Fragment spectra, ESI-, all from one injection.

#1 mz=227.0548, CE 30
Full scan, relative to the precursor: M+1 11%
227.0541, 100% (C10H11O6- precursor)
183.0646, 75% (C9H11O4-)
113.0227, 39% (C5H5O3-)
109.0644, 17% (C7H9O-)
97.0275, 10% (C5H5O2-)
165.0535, 9% (C9H9O3-)
153.0542, 3% (C8H9O3-)
139.0744, 3% (C8H11O2-)
69.0327, 3%
111.0429, 3%
141.0541, 3%
ID: The ion is C10H11O6-. Confidence 0.98. RT = 87 s

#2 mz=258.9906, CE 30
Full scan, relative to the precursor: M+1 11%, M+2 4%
179.0333, 100% (C9H7O4-)
135.0434, 21% (C8H7O2-)
258.9904, 18% (C9H7O7S- precursor)
96.9584, 5% (HO4S-)
ID: C9H7O7S-; most likely C9H8O7S as [M-H]-. No structure assigned. Confidence 1.00. RT = 106 s

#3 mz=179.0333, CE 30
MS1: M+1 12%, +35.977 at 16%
135.0434, 100% (C8H7O2-)
179.0338, 86% (C9H7O4- precursor)
137.0228, 21% (C7H5O3-)
91.0535, 20% (C7H7-)
151.0385, 11% (C8H7O3-)
137.0594, 5%
59.0123, 4% (C2H3O2-)
ID: The ion is C9H7O4-. May be an in-source fragment. Confidence 0.91. RT = 89 s

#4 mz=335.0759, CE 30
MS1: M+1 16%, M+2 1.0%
161.0228, 100% (C9H5O3-)
335.0755, 57% (C16H15O8- precursor)
135.0434, 26% (C8H7O2-)
179.0330, 9% (C9H7O4-)
253.0704, 6% (C12H13O6-)
173.0432, 5% (C7H9O5-)
93.0331, 4%
ID: Ion formula probably C16H15O8-. Likely class: Cinnamic acids and derivatives. Confidence 0.87. RT = 97 s

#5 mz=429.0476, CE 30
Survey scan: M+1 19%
349.0912, 100% (C17H17O8-)
175.0383, 64% (C10H7O3-)
429.0514, 31%
173.0439, 28% (C7H9O5-)
197.8812, 22%
193.0497, 14% (C10H9O4-)
93.0329, 4% (C6H5O-)
385.1535, 4%
271.3163, 4%
ID: C17H17O11S-; most likely C17H18O11S as [M-H]-. No structure assigned. Likely class: Cinnamic acids and derivatives. Confidence 0.96. RT = 85 s.
Possible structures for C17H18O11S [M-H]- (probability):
- COc1cc(C=CC(=O)OC2CC3(O)CC(OC3=O)C2O)ccc1OS(=O)(=O)O (in silico), p=13%
- COc1cc(C=CC(=O)OC2C(O)CC3(O)CC2OC3=O)ccc1OS(=O)(=O)O (in silico), p=4%
- COc1cc(C=CC(=O)OC2CC(C(=O)O)=CC(O)C2OS(=O)(=O)O)ccc1O (in silico), p=3%
- none of these, p=80%

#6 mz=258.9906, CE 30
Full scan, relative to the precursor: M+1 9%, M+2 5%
179.0333, 100% (C9H7O4-)
135.0434, 22% (C8H7O2-)
258.9906, 20% (C9H7O7S- precursor)
96.9585, 5% (HO4S-)
ID: C9H7O7S-; most likely C9H8O7S as [M-H]-. No structure assigned. Confidence 1.00. RT = 103 s

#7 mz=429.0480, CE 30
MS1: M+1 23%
349.0913, 100% (C17H17O8-)
175.0384, 35% (C10H7O3-)
429.0497, 22% (C17H17O11S- precursor)
193.0496, 22% (C10H9O4-)
197.8797, 13%
173.0434, 9% (C7H9O5-)
ID: C17H17O11S-; most likely C17H18O11S as [M-H]-. No structure assigned. Likely class: Cinnamic acids and derivatives. Confidence 0.97. RT = 104 s.
Possible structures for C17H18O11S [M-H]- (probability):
- COc1cc(C=CC(=O)OC2CC3(O)CC(OC3=O)C2O)ccc1OS(=O)(=O)O (in silico), p=13%
- COc1cc(C=CC(=O)OC2C(O)CC3(O)CC2OC3=O)ccc1OS(=O)(=O)O (in silico), p=4%
- COc1cc(C=CC(=O)OC2CC(C(=O)O)=CC(O)C2OS(=O)(=O)O)ccc1O (in silico), p=3%
- none of these, p=80%

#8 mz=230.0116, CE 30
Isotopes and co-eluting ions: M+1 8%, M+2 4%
150.0544, 100% (C8H8NO2- from *Oc1ccc(NC(C)=O)cc1)
230.0116, 53% (C8H8NO5S- precursor)
79.9559, 4%
ID: Paracetamol sulfate, CC(=O)Nc1ccc(OS(=O)(=O)O)cc1; C8H9NO5S, [M-H]-. No standard was run. Confidence 0.96. RT = 100 s.
Possible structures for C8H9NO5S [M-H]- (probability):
- Paracetamol sulfate, CC(=O)Nc1ccc(OS(=O)(=O)O)cc1, p=96%
- none of these, p=4%

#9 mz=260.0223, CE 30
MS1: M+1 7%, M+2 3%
180.0651, 100% (C9H10NO3-)
260.0226, 53% (C9H10NO6S- precursor)
165.0416, 38% (C8H7NO3-•)
79.9559, 10%
221.8425, 8%
ID: C9H10NO6S-; most likely C9H11NO6S as [M-H]-. No structure assigned. Confidence 1.00. RT = 95 s.
Possible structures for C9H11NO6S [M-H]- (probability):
- (4-acetamido-2-methoxyphenyl) hydrogen sulfate, COc1cc(NC(C)=O)ccc1OS(=O)(=O)O, p=33%
- none of these, p=67%

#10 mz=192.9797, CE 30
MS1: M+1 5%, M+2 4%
192.9797, 100% (C5H5O6S- precursor)
79.9557, 64%
113.0227, 45% (C5H5O3-)
80.9635, 35% (HO3S-)
57.0330, 23% (C3H5O-)
164.9848, 11% (C4H5O5S-)
73.0278, 3% (C3H5O2-)
149.0594, 3%
85.0278, 3% (C4H5O2-)
111.0068, 2%
129.0175, 2%
ID: C5H5O6S-; most likely C5H6O6S as [M-H]-. No structure assigned. Confidence 0.97. RT = 88 s

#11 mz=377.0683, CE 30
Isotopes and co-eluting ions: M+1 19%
297.1117, 100% (C18H17O4-)
377.0682, 86% (C18H17O7S- precursor)
253.1226, 12%
165.0543, 4% (C9H9O3-)
189.0547, 4%
107.0488, 4%
ID: C18H17O7S-; most likely C18H18O7S as [M-H]-. No structure assigned. Confidence 0.99. RT = 107 s.
Possible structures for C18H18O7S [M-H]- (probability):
- Enterolactone 3''-sulfate, O=C1OCC(Cc2cccc(OS(=O)(=O)O)c2)C1Cc1cccc(O)c1, p=27%
- Enterolactone 3'-sulfate, O=C1OCC(Cc2cccc(O)c2)C1Cc1cccc(OS(=O)(=O)O)c1, p=27%
- none of these, p=46%

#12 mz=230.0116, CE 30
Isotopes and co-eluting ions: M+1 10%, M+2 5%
150.0544, 100% (C8H8NO2-)
230.0116, 53% (C8H8NO5S- precursor)
79.9558, 4%
ID: C8H8NO5S-; most likely C8H9NO5S as [M-H]-. No structure assigned. Confidence 0.97. RT = 106 s.
Possible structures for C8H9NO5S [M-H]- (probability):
- Paracetamol sulfate, CC(=O)Nc1ccc(OS(=O)(=O)O)cc1, p=14%
- Benzeneacetamide-4-O-sulphate, NC(=O)Cc1ccc(OS(=O)(=O)O)cc1, p=4%
- none of these, p=82%

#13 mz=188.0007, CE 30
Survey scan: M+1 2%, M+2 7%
108.0438, 100% (C6H6NO-)
188.0009, 53% (C6H6NO4S- precursor)
99.9242, 14%
115.9190, 11%
ID: C6H6NO4S-; most likely C6H7NO4S as [M-H]-. No structure assigned. Confidence 1.00. RT = 86 s.
Possible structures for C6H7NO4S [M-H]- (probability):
- (3-aminophenyl) hydrogen sulfate, Nc1cccc(OS(=O)(=O)O)c1, p=6%
- Cc1ccc(OS(=O)(=O)O)cn1 (in silico), p=4%
- 4-aminophenyl hydrogen sulfate, Nc1ccc(OS(=O)(=O)O)cc1, p=4%
- none of these, p=86%

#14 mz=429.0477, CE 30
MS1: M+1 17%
193.0490, 100% (C10H9O4-)
349.0915, 95% (C17H17O8-)
429.0485, 70% (C17H17O11S- precursor)
173.0438, 28% (C7H9O5-)
197.8809, 22%
175.0383, 17% (C10H7O3-)
334.0674, 7%
134.0359, 6%
139.1485, 3%
ID: C17H17O11S-; most likely C17H18O11S as [M-H]-. No structure assigned. Likely class: Cinnamic acids and derivatives. Confidence 0.96. RT = 108 s.
Possible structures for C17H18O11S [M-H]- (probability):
- COc1cc(C=CC(=O)OC2CC3(O)CC(OC3=O)C2O)ccc1OS(=O)(=O)O (in silico), p=13%
- COc1cc(C=CC(=O)OC2C(O)CC3(O)CC2OC3=O)ccc1OS(=O)(=O)O (in silico), p=4%
- COc1cc(C=CC(=O)OC2CC(C(=O)O)=CC(O)C2OS(=O)(=O)O)ccc1O (in silico), p=3%
- none of these, p=80%

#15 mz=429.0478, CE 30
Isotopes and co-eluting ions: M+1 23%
349.0916, 100% (C17H17O8-)
429.0475, 55% (C17H17O11S- precursor)
175.0383, 48% (C10H7O3-)
193.0493, 42% (C10H9O4-)
349.1407, 3%
ID: C17H17O11S-; most likely C17H18O11S as [M-H]-. No structure assigned. Likely class: Cinnamic acids and derivatives. Confidence 0.98. RT = 101 s.
Possible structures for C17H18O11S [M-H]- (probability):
- COc1cc(C=CC(=O)OC2CC3(O)CC(OC3=O)C2O)ccc1OS(=O)(=O)O (in silico), p=13%
- COc1cc(C=CC(=O)OC2C(O)CC3(O)CC2OC3=O)ccc1OS(=O)(=O)O (in silico), p=4%
- COc1cc(C=CC(=O)OC2CC(C(=O)O)=CC(O)C2OS(=O)(=O)O)ccc1O (in silico), p=3%
- none of these, p=80%

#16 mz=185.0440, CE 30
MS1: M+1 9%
185.0438, 100% (C8H9O5- precursor)
97.0642, 91% (C6H9O-)
141.0540, 49% (C7H9O3-)
123.0434, 34% (C7H7O2-)
99.0070, 26% (C4H3O3-)
111.0068, 11% (C5H3O3-)
97.0280, 9% (C5H5O2-)
167.0331, 8% (C8H7O4-)
79.0536, 5% (C6H7-)
59.0120, 5%
108.0199, 3%
85.0277, 3%
141.0904, 3%
ID: The ion is C8H9O5-. Confidence 0.91. RT = 88 s

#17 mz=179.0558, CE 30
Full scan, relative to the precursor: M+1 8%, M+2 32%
179.0557, 100% (C7H7N4O2- precursor)
164.0322, 12% (C6H4N4O2-•)
135.0435, 7%
122.0342, 3% (C5H4N3O-)
137.0227, 3% (C5H3N3O2-•)
151.0385, 1%
89.0228, 1%
ID: C7H7N4O2-; most likely C7H8N4O2 as [M-H]-. No structure assigned. Confidence 0.90. RT = 96 s.
Possible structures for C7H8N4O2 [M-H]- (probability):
- Theophylline, Cn1c(=O)c2[nH]cnc2n(C)c1=O, p=23%
- 1,9-dimethyl-7H-purine-6,8-dione, Cn1cnc2c([nH]c(=O)n2C)c1=O, p=8%
- Paraxanthine, Cn1c(O)nc2ncn(C)c2c1=O, p=6%
- 1,7-dimethyl-9H-purine-6,8-dione, Cn1cnc2[nH]c(=O)n(C)c2c1=O, p=4%
- none of these, p=59%

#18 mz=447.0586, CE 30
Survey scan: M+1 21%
367.1018, 100% (C17H19O9-)
161.0229, 71% (C9H5O3-)
447.0582, 30% (C17H19O12S- precursor)
135.0438, 12% (C8H7O2-)
ID: C17H19O12S-; most likely C17H20O12S as [M-H]-. No structure assigned. Confidence 0.99. RT = 105 s

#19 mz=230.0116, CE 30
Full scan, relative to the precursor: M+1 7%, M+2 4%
150.0543, 100% (C8H8NO2-)
230.0115, 48% (C8H8NO5S- precursor)
79.9556, 5%
ID: The ion is C8H8NO5S-. Confidence 1.00. RT = 93 s

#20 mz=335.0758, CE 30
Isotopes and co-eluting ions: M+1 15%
161.0227, 100% (C9H5O3-)
335.0752, 43% (C16H15O8- precursor)
135.0435, 28% (C8H7O2-)
179.0336, 8% (C9H7O4-)
198.9027, 4%
173.0441, 3%
ID: Ion formula probably C16H15O8-. Likely class: Cinnamic acids and derivatives. Confidence 0.87. RT = 104 s

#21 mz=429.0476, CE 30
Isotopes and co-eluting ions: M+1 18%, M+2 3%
349.0912, 100% (C17H17O8-)
175.0384, 71% (C10H7O3-)
429.0476, 29% (C17H17O11S- precursor)
149.0591, 20% (C9H9O2-)
193.0490, 15% (C10H9O4-)
134.0359, 5%
160.0152, 5%
ID: C17H17O11S-; most likely C17H18O11S as [M-H]-. No structure assigned. Likely class: Cinnamic acids and derivatives. Confidence 0.98. RT = 88 s.
Possible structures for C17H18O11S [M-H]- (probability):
- COc1cc(C=CC(=O)OC2CC3(O)CC(OC3=O)C2O)ccc1OS(=O)(=O)O (in silico), p=13%
- COc1cc(C=CC(=O)OC2C(O)CC3(O)CC2OC3=O)ccc1OS(=O)(=O)O (in silico), p=4%
- COc1cc(C=CC(=O)OC2CC(C(=O)O)=CC(O)C2OS(=O)(=O)O)ccc1O (in silico), p=3%
- none of these, p=80%

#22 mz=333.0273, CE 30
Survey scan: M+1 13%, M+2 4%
253.0704, 100% (C12H13O6-)
333.0266, 25% (C12H13O9S- precursor)
135.0429, 11% (C8H7O2-)
161.0231, 9% (C9H5O3-)
ID: C12H13O9S-; most likely C12H14O9S as [M-H]-. No structure assigned. Likely class: Cinnamic acids and derivatives. Confidence 0.99. RT = 97 s

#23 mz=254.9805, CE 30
175.0232, 100% (C6H7O6-)
254.9799, 28% (C6H7O9S- precursor)
115.0019, 17% (C4H3O4-)
211.0592, 6%
97.0279, 4%
59.0122, 4%
ID: C6H7O9S-; most likely C6H8O9S as [M-H]-. No structure assigned. Confidence 0.98. RT = 90 s.
Possible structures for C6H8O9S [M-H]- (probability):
- ascorbic acid 2-sulfate, O=C1OC(C(O)CO)C(O)=C1OS(=O)(=O)O, p=23%
- Ascorbic acid 3-sulfate, O=C1OC(C(O)CO)C(OS(=O)(=O)O)=C1O, p=8%
- none of these, p=69%

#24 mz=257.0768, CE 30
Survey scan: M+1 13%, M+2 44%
113.0339, 100% (C4H5N2O2-)
257.0777, 46% (C10H13N2O6- precursor)
101.0229, 26% (C4H5O3-)
153.0662, 6% (C7H9N2O2-)
202.0726, 6%
139.0497, 5% (C6H7N2O2-)
ID: C10H13N2O6-; most likely C10H14N2O6 as [M-H]-. No structure assigned. Confidence 0.93. RT = 101 s

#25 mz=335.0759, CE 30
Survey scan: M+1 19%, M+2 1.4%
161.0228, 100% (C9H5O3-)
335.0758, 60% (C16H15O8- precursor)
135.0434, 29% (C8H7O2-)
179.0333, 8% (C9H7O4-)
173.0439, 7% (C7H9O5-)
93.0329, 5% (C6H5O-)
ID: Ion formula probably C16H15O8-. Likely class: Cinnamic acids and derivatives. Confidence 0.87. RT = 100 s

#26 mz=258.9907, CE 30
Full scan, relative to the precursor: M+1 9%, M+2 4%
179.0333, 100% (C9H7O4-)
135.0434, 23% (C8H7O2-)
258.9906, 19% (C9H7O7S- precursor)
96.9584, 5% (HO4S-)
ID: C9H7O7S-; most likely C9H8O7S as [M-H]-. No structure assigned. Confidence 1.00. RT = 97 s

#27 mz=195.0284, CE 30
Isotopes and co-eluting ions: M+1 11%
151.0384, 100% (C8H7O3-)
195.0282, 41% (C9H7O5- precursor)
123.0436, 14% (C7H7O2-)
136.0151, 11% (C7H4O3-•)
151.0751, 4%
132.8660, 3%
ID: C9H7O5-; most likely C9H8O5 as [M-H]-. No structure assigned. Likely class: Benzene and substituted derivatives. Confidence 0.90. RT = 89 s

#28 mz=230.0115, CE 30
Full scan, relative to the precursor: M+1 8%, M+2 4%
150.0543, 100% (C8H8NO2- from *Oc1ccc(NC(C)=O)cc1)
230.0115, 51% (C8H8NO5S- precursor)
79.9557, 4%
ID: Paracetamol sulfate, CC(=O)Nc1ccc(OS(=O)(=O)O)cc1; C8H9NO5S, [M-H]-. No standard was run. Confidence 0.96. RT = 103 s.
Possible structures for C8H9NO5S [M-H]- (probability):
- Paracetamol sulfate, CC(=O)Nc1ccc(OS(=O)(=O)O)cc1, p=96%
- none of these, p=4%

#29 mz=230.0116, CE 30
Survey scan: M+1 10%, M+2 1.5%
150.0544, 100% (C8H8NO2- from *Oc1ccc(NC(C)=O)cc1)
230.0116, 51% (C8H8NO5S- precursor)
79.9556, 4%
ID: Paracetamol sulfate, CC(=O)Nc1ccc(OS(=O)(=O)O)cc1; C8H9NO5S, [M-H]-. No standard was run. Confidence 0.96. RT = 96 s.
Possible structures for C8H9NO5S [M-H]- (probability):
- Paracetamol sulfate, CC(=O)Nc1ccc(OS(=O)(=O)O)cc1, p=96%
- none of these, p=4%

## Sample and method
Organism or sample type: Homo sapiens
MS platform: Thermo Q Exactive Plus Orbitrap
Study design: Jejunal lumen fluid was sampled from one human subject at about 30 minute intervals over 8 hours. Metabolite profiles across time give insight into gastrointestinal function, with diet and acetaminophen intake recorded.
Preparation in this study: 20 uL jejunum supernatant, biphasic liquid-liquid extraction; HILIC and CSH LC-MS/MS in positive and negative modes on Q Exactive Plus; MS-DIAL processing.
Sample metadata: time: time point 14; method: HILIC, negative mode; material: jejunum lumen supernatant; factor: Time point 14
Project: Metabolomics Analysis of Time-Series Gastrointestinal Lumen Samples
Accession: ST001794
